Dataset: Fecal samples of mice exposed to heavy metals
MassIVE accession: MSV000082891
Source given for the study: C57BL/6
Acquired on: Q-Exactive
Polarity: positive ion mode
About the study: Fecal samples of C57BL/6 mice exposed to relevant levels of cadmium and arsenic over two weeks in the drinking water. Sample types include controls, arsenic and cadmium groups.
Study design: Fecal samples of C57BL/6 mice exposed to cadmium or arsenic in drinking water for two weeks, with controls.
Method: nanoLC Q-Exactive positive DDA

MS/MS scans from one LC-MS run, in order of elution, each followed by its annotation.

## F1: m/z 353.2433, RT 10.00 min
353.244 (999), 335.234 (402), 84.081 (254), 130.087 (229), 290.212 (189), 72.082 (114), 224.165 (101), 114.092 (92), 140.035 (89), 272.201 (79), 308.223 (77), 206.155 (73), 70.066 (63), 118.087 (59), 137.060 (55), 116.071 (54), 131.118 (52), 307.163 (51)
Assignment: Assigned ions: 335.234 C19H31N2O3+, 290.212 C18H28NO2+, 224.165 C13H22NO2+, 130.087 C6H12NO2+, 84.081 C5H10N+, 72.082 C4H10N+. C19H33N2O4+; most likely C19H32N2O4 as [M+H]+. No structure assigned. Likely class: Carboxylic acids and derivatives. Confidence 0.70.
Candidates for C19H32N2O4 [M+H]+, with the chance of each: CC(C)CC(=NCCCCC(N)C(=O)O)C1=C(O)CC(C)(C)CC1=O: 0.12 | not listed: 0.88

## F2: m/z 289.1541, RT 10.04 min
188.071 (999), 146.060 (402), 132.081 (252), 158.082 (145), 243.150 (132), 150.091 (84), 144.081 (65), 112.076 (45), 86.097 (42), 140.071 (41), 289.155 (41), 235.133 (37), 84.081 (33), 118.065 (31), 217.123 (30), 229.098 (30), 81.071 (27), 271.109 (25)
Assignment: Assigned ions: 188.071 C11H10NO2+, 146.060 C9H8NO+. Level 3: related to the [M+H]+ ion of a known compound, CC(O)CNC(Cc1c[nH]c2ccccc12)C(=O)O, with +C2H2 (+26.0157 Da). Ion C16H21N2O3+, neutral C16H20N2O3. Most simply C2H2 more (two carbons and a double bond), position undetermined. The scaffold is a hypothesis.

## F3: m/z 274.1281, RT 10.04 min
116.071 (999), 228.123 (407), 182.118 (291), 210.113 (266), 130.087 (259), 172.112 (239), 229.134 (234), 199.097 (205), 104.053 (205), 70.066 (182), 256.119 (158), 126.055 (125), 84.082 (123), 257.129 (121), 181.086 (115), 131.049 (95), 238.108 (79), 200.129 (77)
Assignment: Fragments: 228.123 C11H18NO4+, 116.071 C5H10NO2+. C12H20NO6+; most likely C12H19NO6 as [M+H]+. No structure assigned. Likely class: Carboxylic acids and derivatives. Confidence 0.97.

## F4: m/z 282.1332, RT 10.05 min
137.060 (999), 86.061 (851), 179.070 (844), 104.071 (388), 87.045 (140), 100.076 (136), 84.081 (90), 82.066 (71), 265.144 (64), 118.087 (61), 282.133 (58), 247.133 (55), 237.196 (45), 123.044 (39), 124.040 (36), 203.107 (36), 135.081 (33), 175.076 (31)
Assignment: Assigned ions: 137.060 C8H9O2+, 86.061 C4H8NO+. C14H20NO5+; most likely C14H19NO5 as [M+H]+. No structure assigned. Confidence 0.96.
Candidates for C14H19NO5 [M+H]+, with the chance of each: COc1cc(CCC(=O)NCCCC(=O)O)ccc1O: 0.48 | not listed: 0.52

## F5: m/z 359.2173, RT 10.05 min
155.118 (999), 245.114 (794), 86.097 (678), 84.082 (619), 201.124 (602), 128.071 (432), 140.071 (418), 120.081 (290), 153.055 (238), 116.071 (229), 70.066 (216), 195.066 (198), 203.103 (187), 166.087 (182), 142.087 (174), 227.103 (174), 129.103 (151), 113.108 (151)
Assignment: Peaks explained: 245.114 C10H17N2O5+, 201.124 C9H17N2O3+, 155.118 C8H15N2O+, 128.071 C6H10NO2+, 86.097 C5H12N+, 84.082 C5H10N+. C17H31N2O6+; most likely C17H30N2O6 as [M+H]+. No structure assigned. Likely class: Carboxylic acids and derivatives. Confidence 0.93.

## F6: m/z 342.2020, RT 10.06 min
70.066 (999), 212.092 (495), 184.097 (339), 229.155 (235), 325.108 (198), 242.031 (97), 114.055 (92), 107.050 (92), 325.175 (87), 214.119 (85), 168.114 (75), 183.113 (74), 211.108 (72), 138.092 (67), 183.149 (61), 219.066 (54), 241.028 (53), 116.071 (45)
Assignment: Peaks explained: 229.155 C11H21N2O3+, 212.092 C10H14NO4+, 184.097 C9H14NO3+, 70.066 C4H8N+. C16H28N3O5+; most likely C16H27N3O5 as [M+H]+. No structure assigned. Likely class: Carboxylic acids and derivatives. Confidence 0.97.

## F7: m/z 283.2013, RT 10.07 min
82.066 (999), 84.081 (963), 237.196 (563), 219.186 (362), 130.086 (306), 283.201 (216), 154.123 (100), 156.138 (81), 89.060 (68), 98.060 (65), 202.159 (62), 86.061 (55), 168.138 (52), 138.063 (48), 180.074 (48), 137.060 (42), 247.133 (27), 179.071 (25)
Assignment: Ion formula C15H27N2O3+; adduct and structure open. Likely class: Carboxylic acids and derivatives. Confidence 0.96.

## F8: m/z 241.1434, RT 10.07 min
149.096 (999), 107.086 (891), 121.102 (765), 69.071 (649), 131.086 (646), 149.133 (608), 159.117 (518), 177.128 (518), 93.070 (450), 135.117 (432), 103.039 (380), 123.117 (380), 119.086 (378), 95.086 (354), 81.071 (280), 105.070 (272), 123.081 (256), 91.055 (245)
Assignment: Peaks explained: 149.096 C10H13O+, 121.102 C9H13+, 107.086 C8H11+. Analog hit: Protolichesterinic acid | C=C1C(=O)OC(CCCCCCCCCCCCC)C1C(=O)O | [M+H]+ | delta -84.0939 | -C6H12. That gives C13H20O4 ([M+H]+). The scaffold is a hypothesis.

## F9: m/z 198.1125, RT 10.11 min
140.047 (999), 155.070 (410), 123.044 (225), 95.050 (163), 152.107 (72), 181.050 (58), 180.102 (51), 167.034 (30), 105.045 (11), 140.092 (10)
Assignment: Fragment formulas: 180.102 C10H14NO2+, 155.070 C8H11O3+, 152.107 C9H14NO+, 123.044 C7H7O2+, 95.050 C6H7O+. Ion formula C10H16NO3+; adduct and structure open. Confidence 1.00.

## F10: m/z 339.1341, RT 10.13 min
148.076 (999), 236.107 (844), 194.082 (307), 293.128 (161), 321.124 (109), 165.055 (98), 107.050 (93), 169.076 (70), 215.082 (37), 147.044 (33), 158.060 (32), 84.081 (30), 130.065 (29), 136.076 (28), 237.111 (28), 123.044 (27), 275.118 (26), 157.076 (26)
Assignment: Main product ions: 293.128 C18H17N2O2+, 236.107 C16H14NO+, 194.082 C10H12NO3+, 148.076 C9H10NO+. C19H19N2O4+; most likely C19H18N2O4 as [M+H]+. No structure assigned. Likely class: Carboxylic acids and derivatives. Confidence 0.87.
Candidates for C19H18N2O4 [M+H]+, with the chance of each: O=C(CNC(Cc1ccc(O)cc1)C(=O)O)c1c[nH]c2ccccc12 (in silico): 0.11 | not listed: 0.89

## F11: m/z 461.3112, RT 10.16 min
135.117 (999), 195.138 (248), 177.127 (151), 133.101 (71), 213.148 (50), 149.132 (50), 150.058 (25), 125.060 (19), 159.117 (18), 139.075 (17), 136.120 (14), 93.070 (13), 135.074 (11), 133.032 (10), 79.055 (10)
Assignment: Unassigned.

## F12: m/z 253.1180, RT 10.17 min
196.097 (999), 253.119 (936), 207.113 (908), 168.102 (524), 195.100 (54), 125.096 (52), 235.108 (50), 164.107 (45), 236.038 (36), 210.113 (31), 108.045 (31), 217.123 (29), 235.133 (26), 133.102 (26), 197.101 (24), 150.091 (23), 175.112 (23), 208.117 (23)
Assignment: Assigned ions: 207.113 C11H15N2O2+, 196.097 C10H14NO3+, 168.102 C9H14NO2+, 125.096 C8H13O+. C12H17N2O4+; most likely C12H16N2O4 as [M+H]+. No structure assigned. Confidence 0.96.
Candidates for C12H16N2O4 [M+H]+, with the chance of each: CCCCc1cnc(C(=O)NCC(=O)O)c(O)c1 (in silico): 0.11 | CC(O)CCc1ccc(C(=O)NCC(=O)O)nc1 (in silico): 0.03 | not listed: 0.86

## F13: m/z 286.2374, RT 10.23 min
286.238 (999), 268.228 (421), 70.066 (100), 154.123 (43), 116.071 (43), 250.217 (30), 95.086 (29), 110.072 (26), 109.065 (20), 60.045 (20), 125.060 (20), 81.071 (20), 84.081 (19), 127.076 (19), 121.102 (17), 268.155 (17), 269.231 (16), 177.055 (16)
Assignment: C16H32NO3+; most likely C16H31NO3 as [M+H]+. No structure assigned. Confidence 0.71.

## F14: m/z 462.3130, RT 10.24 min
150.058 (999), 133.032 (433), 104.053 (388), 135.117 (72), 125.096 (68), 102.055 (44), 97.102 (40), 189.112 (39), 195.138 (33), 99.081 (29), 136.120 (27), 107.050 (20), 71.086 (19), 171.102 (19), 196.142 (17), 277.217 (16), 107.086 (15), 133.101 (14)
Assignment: Unknown.

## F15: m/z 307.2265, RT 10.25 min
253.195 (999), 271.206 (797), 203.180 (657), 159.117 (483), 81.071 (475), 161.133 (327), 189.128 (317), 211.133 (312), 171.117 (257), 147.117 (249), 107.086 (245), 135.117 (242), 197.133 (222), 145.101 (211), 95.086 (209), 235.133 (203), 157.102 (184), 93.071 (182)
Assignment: Fragments: 271.206 C19H27O+, 253.195 C19H25+. C19H31O3+; most likely C19H30O3 as [M+H]+. No structure assigned. Confidence 0.92.

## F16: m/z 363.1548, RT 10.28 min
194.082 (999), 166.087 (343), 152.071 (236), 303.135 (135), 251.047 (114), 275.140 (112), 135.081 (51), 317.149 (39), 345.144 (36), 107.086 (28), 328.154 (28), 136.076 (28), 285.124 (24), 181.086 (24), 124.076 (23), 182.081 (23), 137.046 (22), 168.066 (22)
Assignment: Main product ions: 303.135 C16H19N2O4+, 275.140 C15H19N2O3+, 194.082 C10H12NO3+, 166.087 C9H12NO2+, 152.071 C8H10NO2+, 135.081 C9H11O+. Ion formula probably C18H23N2O6+. Confidence 0.50.

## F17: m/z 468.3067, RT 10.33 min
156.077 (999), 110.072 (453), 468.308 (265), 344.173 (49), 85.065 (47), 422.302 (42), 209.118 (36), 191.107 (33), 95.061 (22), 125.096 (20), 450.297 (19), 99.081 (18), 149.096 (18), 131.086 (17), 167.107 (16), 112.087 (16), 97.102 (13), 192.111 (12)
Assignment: Assigned ions: 422.302 C23H40N3O4+, 156.077 C6H10N3O2+, 110.072 C5H8N3+, 85.065 C5H9O+. C24H42N3O6+; most likely C24H41N3O6 as [M+H]+. No structure assigned. Likely class: Carboxylic acids and derivatives. Confidence 0.95.

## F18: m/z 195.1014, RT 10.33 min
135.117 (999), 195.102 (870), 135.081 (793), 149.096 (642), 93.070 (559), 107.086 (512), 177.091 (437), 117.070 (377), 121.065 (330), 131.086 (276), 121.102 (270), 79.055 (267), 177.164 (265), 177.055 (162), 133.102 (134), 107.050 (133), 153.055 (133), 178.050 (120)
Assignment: Peaks explained: 149.096 C10H13O+, 135.081 C9H11O+, 93.070 C7H9+. Ion formula C11H15O3+; adduct and structure open. Confidence 0.99.

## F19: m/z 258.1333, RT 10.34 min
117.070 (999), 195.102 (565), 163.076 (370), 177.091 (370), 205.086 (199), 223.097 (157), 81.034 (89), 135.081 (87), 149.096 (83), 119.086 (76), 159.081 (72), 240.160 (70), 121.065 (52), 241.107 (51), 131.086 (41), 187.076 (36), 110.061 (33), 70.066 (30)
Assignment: Fragment formulas: 195.102 C11H15O3+, 117.070 C9H9+. Ion formula C12H20NO5+; adduct and structure open. Confidence 1.00.

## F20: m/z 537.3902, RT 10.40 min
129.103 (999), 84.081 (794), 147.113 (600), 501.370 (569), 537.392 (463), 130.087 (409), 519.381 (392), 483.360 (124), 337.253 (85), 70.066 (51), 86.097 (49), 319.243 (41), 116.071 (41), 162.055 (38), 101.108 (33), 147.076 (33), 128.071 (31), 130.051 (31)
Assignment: Assigned ions: 519.381 C30H51N2O5+, 501.370 C30H49N2O4+, 147.113 C6H15N2O2+, 130.087 C6H12NO2+, 129.103 C6H13N2O+, 84.081 C5H10N+. C30H53N2O6+; most likely C30H52N2O6 as [M+H]+. No structure assigned. Likely class: Steroids and steroid derivatives. Confidence 0.96.
Candidates for C30H52N2O6 [M+H]+, with the chance of each: Lys-bMCA, CC(CCC(=O)NC(CCCCN)C(=O)O)C1CCC2C3C(O)C(O)C4CC(O)CCC4(C)C3CCC12C (in silico): 0.07 | Lys-CA, CC(CCC(=O)NC(CCCCN)C(=O)O)C1CCC2C3C(O)CC4CC(O)CCC4(C)C3CC(O)C12C: 0.05 | not listed: 0.88

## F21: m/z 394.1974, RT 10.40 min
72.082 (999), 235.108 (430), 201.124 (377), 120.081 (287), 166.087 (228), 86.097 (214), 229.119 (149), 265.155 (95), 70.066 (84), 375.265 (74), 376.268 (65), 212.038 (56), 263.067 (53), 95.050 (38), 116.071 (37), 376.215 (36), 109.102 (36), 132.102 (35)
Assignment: Peaks explained: 235.108 C12H15N2O3+, 201.124 C9H17N2O3+, 120.081 C8H10N+, 72.082 C4H10N+. C19H28N3O6+; most likely C19H27N3O6 as [M+H]+. No structure assigned. Confidence 0.96.
Candidates for C19H27N3O6 [M+H]+, with the chance of each: Glu-Val-Phe, CC(C)C(NC(=O)C(N)CCC(=O)O)C(=O)NC(Cc1ccccc1)C(=O)O: 0.15 | Val-Glu-Phe, CC(C)C(N)C(=O)NC(CCC(=O)O)C(=O)NC(Cc1ccccc1)C(=O)O: 0.07 | CC(C)C(NC(=O)CCC(N)C(=O)O)C(=O)NC(Cc1ccccc1)C(=O)O (in silico): 0.07 | not listed: 0.71

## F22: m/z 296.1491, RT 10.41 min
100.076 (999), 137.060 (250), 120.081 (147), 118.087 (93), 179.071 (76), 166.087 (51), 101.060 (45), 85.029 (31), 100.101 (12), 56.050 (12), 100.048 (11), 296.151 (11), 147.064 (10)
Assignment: Main product ions: 137.060 C8H9O2+, 100.076 C5H10NO+. Ion formula probably C15H22NO5+. Confidence 0.81.

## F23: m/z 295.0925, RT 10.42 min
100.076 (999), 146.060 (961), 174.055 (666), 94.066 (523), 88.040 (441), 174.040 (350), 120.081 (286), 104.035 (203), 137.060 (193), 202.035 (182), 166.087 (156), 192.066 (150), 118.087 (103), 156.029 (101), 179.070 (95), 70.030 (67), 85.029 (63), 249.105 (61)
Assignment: Fragment formulas: 174.055 C10H8NO2+, 174.040 C6H8NO5+, 146.060 C9H8NO+, 100.076 C5H10NO+, 94.066 C6H8N+, 88.040 C3H6NO2+. Ion formula C13H15N2O6+; adduct and structure open. Confidence 1.00.

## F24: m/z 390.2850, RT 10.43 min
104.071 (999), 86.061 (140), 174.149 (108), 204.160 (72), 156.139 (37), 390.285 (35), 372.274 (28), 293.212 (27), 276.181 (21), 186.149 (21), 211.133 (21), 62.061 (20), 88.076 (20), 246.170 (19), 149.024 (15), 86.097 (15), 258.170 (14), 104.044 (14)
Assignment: Fragment formulas: 204.160 C10H22NO3+, 174.149 C9H20NO2+, 104.071 C4H10NO2+, 86.061 C4H8NO+. Ion C20H40NO6+; neutral C20H39NO6, RDBE 2; structure open.

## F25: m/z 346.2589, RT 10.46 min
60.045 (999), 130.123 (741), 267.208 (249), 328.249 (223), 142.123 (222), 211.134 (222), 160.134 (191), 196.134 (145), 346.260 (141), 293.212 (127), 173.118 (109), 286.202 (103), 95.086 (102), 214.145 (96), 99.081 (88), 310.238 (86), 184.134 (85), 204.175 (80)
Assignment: Peaks explained: 328.249 C18H34NO4+, 142.123 C8H16NO+, 130.123 C7H16NO+, 60.045 C2H6NO+. Formula C18H35NO5 ([M+H]+), rings plus double bonds: 2. No structure assigned.

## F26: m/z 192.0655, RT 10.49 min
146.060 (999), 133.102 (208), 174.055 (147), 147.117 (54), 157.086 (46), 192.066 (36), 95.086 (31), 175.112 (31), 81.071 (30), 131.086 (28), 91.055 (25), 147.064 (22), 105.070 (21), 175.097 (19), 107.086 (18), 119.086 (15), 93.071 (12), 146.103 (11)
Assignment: Fragments: 174.055 C10H8NO2+, 146.060 C9H8NO+. C10H10NO3+; most likely C10H9NO3 as [M+H]+. No structure assigned. Confidence 0.99.
Candidates for C10H9NO3 [M+H]+, with the chance of each: 5-hydroxyindole-3-acetic acid, O=C(O)Cc1c[nH]c2ccc(O)cc12: 0.43 | (2-oxo-2,3-dihydro-1H-indol-3-yl)acetic acid, O=C(O)CC1C(O)=Nc2ccccc21: 0.12 | not listed: 0.45

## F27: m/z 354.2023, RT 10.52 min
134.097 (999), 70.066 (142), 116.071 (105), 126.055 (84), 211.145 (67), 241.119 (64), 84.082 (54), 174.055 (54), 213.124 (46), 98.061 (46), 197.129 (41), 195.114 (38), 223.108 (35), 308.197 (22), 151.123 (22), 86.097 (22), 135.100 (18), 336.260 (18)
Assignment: Peaks explained: 134.097 C9H12N+, 116.071 C5H10NO2+, 70.066 C4H8N+. Formula only (level 4): C17H27N3O5, [M+H]+.

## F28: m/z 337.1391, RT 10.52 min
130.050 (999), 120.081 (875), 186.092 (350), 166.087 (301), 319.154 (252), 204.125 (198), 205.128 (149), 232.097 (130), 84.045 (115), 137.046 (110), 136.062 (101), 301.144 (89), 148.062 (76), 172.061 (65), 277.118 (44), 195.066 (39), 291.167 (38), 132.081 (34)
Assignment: Peaks explained: 186.092 C12H12NO+, 130.050 C5H8NO3+, 120.081 C8H10N+. C16H21N2O6+; most likely C16H20N2O6 as [M+H]+. No structure assigned. Likely class: Carboxylic acids and derivatives. Confidence 0.99.
Candidates for C16H20N2O6 [M+H]+, with the chance of each: CC(=O)NC(CCC(=O)NC(Cc1ccccc1)C(=O)O)C(=O)O (in silico): 0.18 | not listed: 0.82

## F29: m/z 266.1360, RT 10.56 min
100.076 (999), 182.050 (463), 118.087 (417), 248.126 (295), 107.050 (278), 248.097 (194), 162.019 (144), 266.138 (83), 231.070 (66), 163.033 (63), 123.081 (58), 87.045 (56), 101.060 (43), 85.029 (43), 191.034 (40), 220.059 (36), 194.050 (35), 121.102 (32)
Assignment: Ion formula C12H21NNaO4+; adduct and structure open. Another ion of the same compound would help confirm this. Confidence 0.94.
